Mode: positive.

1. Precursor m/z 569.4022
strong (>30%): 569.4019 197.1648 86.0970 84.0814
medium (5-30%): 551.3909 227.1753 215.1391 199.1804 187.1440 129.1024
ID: C28H53N6O6+; most likely C28H52N6O6 as [M+H]+. No structure assigned. Estimated probability 0.99. Retention time: 387 s.
Peak assignments: 569.4019 = C28H53N6O6+ (precursor) | 551.3909 = C28H51N6O5+ (loss of H2O) | 227.1753 = C12H23N2O2+ | 215.1391 = C10H19N2O3+ | 199.1804 = C11H23N2O+ | 197.1648 = C11H21N2O+ | 187.1440 = C9H19N2O2+ | 129.1024 = C6H13N2O+ | 86.0970 = C5H12N+ | 84.0814 = C5H10N+

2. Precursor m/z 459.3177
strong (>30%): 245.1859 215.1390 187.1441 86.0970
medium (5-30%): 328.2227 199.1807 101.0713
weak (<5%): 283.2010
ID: C22H43N4O6+; most likely C22H42N4O6 as [M+H]+. No structure assigned. Estimated probability 1.00. Retention time: 392 s.
Peak assignments: 328.2227 = C16H30N3O4+ | 245.1859 = C12H25N2O3+ | 215.1390 = C10H19N2O3+ | 199.1807 = C11H23N2O+ | 187.1441 = C9H19N2O2+ | 101.0713 = C4H9N2O+ | 86.0970 = C5H12N+

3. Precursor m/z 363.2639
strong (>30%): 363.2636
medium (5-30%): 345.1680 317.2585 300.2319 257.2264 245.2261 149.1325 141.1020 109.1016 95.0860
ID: C21H35N2O3+; most likely C21H34N2O3 as [M+H]+. No structure assigned. Estimated probability 0.84. Retention time: 394 s.
Chance of each structure for C21H34N2O3 [M+H]+: CC1(C(=O)O)CCCC2(C)C3CCC4CC3(CCC12)CC4CNC(N)=O (in silico), p=0.13 | other, p=0.87
Peak assignments: 363.2636 = C21H35N2O3+ (precursor) | 317.2585 = C20H33N2O+ (loss of CH2O2) | 300.2319 = C20H30NO+ (loss of CH5NO2) | 257.2264 = C19H29+ | 245.2261 = C18H29+ | 149.1325 = C11H17+ | 141.1020 = C7H13N2O+ | 109.1016 = C8H13+ | 95.0860 = C7H11+

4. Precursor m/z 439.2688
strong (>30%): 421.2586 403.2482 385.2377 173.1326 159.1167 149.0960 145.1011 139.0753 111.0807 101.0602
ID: The ion is C24H39O7+. Estimated probability 0.99. Retention time: 395 s.
Peak assignments: 421.2586 = C24H37O6+ (loss of H2O) | 403.2482 = C24H35O5+ (loss of 2 H2O) | 385.2377 = C24H33O4+ (loss of 3 H2O) | 173.1326 = C13H17+ | 159.1167 = C12H15+ | 149.0960 = C10H13O+ | 145.1011 = C11H13+ | 139.0753 = C8H11O2+ | 111.0807 = C7H11O+ | 101.0602 = C5H9O2+

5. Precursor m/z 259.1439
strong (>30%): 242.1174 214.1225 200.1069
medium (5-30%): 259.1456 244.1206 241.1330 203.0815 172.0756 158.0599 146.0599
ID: C15H19N2O2+; most likely C15H18N2O2 as [M+H]+. No structure assigned. Estimated probability 0.80. Retention time: 396 s.
Peak assignments: 259.1456 = C15H19N2O2+ (precursor) | 242.1174 = C15H16NO2+ (loss of NH3) | 214.1225 = C14H16NO+ (loss of CH3NO) | 203.0815 = C11H11N2O2+ (loss of C4H8) | 200.1069 = C13H14NO+ (loss of C2H5NO) | 172.0756 = C11H10NO+ (loss of C4H9NO) | 158.0599 = C10H8NO+ | 146.0599 = C9H8NO+

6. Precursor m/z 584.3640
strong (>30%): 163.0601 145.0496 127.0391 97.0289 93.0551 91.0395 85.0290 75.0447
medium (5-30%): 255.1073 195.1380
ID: C27H54NO12+; most likely C27H50O12 as [M+NH4]+. No structure assigned. Estimated probability 0.98. Retention time: 398 s.
Peak assignments: 255.1073 = C9H19O8+ | 195.1380 = C12H19O2+ | 163.0601 = C6H11O5+ | 145.0496 = C6H9O4+ | 127.0391 = C6H7O3+ | 97.0289 = C5H5O2+ | 93.0551 = C3H9O3+ | 91.0395 = C3H7O3+ | 85.0290 = C4H5O2+ | 75.0447 = C3H7O2+

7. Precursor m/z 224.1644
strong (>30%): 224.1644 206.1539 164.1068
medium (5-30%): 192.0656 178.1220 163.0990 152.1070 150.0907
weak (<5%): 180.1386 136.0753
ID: C13H22NO2+; most likely C13H21NO2 as [M+H]+. No structure assigned. Estimated probability 0.84. Retention time: 400 s.
Peak assignments: 224.1644 = C13H22NO2+ (precursor) | 206.1539 = C13H20NO+ (loss of H2O) | 164.1068 = C10H14NO+ (loss of C3H8O) | 152.1070 = C9H14NO+ (loss of C4H8O) | 150.0907 = C9H12NO+ (loss of C4H10O) | 136.0753 = C8H10NO+ (loss of C5H12O)

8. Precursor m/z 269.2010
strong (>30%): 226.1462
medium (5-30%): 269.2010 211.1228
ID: C18H25N2+; most likely C18H24N2 as [M+H]+. No structure assigned. Estimated probability 1.00. Retention time: 404 s.
Chance of each structure for C18H24N2 [M+H]+: 4-N-phenyl-1-N,4-N-di(propan-2-yl)benzene-1,4-diamine, CC(C)Nc1ccc(N(c2ccccc2)C(C)C)cc1, p=0.22 | N-propan-2-yl-4-[4-(propan-2-ylamino)phenyl]aniline, CC(C)Nc1ccc(-c2ccc(NC(C)C)cc2)cc1, p=0.03 | other, p=0.75
Peak assignments: 269.2010 = C18H25N2+ (precursor) | 226.1462 = C15H18N2+• | 211.1228 = C14H15N2+ (loss of C4H10)

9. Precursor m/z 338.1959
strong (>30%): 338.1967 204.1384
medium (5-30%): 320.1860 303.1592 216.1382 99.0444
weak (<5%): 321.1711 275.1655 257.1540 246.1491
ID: The ion is C18H28NO5+. Estimated probability 0.99. Retention time: 408 s.
Peak assignments: 338.1967 = C18H28NO5+ (precursor) | 321.1711 = C18H25O5+ (loss of NH3) | 320.1860 = C18H26NO4+ (loss of H2O) | 303.1592 = C18H23O4+ (loss of H2O + NH3) | 275.1655 = C17H23O3+ (loss of CH5NO2) | 257.1540 = C17H21O2+ (loss of CH7NO3) | 246.1491 = C15H20NO2+ (loss of C3H8O3) | 216.1382 = C14H18NO+ | 204.1384 = C13H18NO+ | 99.0444 = C5H7O2+

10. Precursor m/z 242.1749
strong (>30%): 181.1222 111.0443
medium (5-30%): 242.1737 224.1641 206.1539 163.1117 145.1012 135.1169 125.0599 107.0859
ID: The ion is C13H24NO3+. Estimated probability 1.00. Retention time: 410 s.
Peak assignments: 242.1737 = C13H24NO3+ (precursor) | 224.1641 = C13H22NO2+ (loss of H2O) | 206.1539 = C13H20NO+ (loss of 2 H2O) | 181.1222 = C11H17O2+ (loss of C2H7NO) | 163.1117 = C11H15O+ (loss of C2H9NO2) | 145.1012 = C11H13+ (loss of C2H11NO3) | 135.1169 = C10H15+ | 125.0599 = C7H9O2+ | 111.0443 = C6H7O2+ | 107.0859 = C8H11+

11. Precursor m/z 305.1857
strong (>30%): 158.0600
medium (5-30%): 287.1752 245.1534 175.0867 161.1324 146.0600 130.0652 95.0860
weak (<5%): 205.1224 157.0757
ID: C17H25N2O3+; most likely C17H24N2O3 as [M+H]+. No structure assigned. Estimated probability 0.97. Retention time: 411 s.
Peak assignments: 287.1752 = C17H23N2O2+ (loss of H2O) | 245.1534 = C16H21O2+ (loss of CH4N2O) | 205.1224 = C13H17O2+ | 175.0867 = C10H11N2O+ | 161.1324 = C12H17+ | 158.0600 = C10H8NO+ | 146.0600 = C9H8NO+ | 130.0652 = C9H8N+ | 95.0860 = C7H11+

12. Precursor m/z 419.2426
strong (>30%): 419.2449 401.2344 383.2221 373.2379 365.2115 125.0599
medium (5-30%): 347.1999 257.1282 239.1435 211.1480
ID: The ion is C24H35O6+. Estimated probability 0.99. Retention time: 413 s.
Peak assignments: 419.2449 = C24H35O6+ (precursor) | 401.2344 = C24H33O5+ (loss of H2O) | 383.2221 = C24H31O4+ (loss of 2 H2O) | 373.2379 = C23H33O4+ (loss of CH2O2) | 365.2115 = C24H29O3+ (loss of 3 H2O) | 239.1435 = C17H19O+ | 211.1480 = C16H19+ | 125.0599 = C7H9O2+

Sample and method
Source given for the study: environmental samples
Instrument: Q Exactive
Preparation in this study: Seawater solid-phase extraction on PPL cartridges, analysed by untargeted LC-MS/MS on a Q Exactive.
Extract: PPL solid-phase extraction
Material: coastal sea water DOM
Study: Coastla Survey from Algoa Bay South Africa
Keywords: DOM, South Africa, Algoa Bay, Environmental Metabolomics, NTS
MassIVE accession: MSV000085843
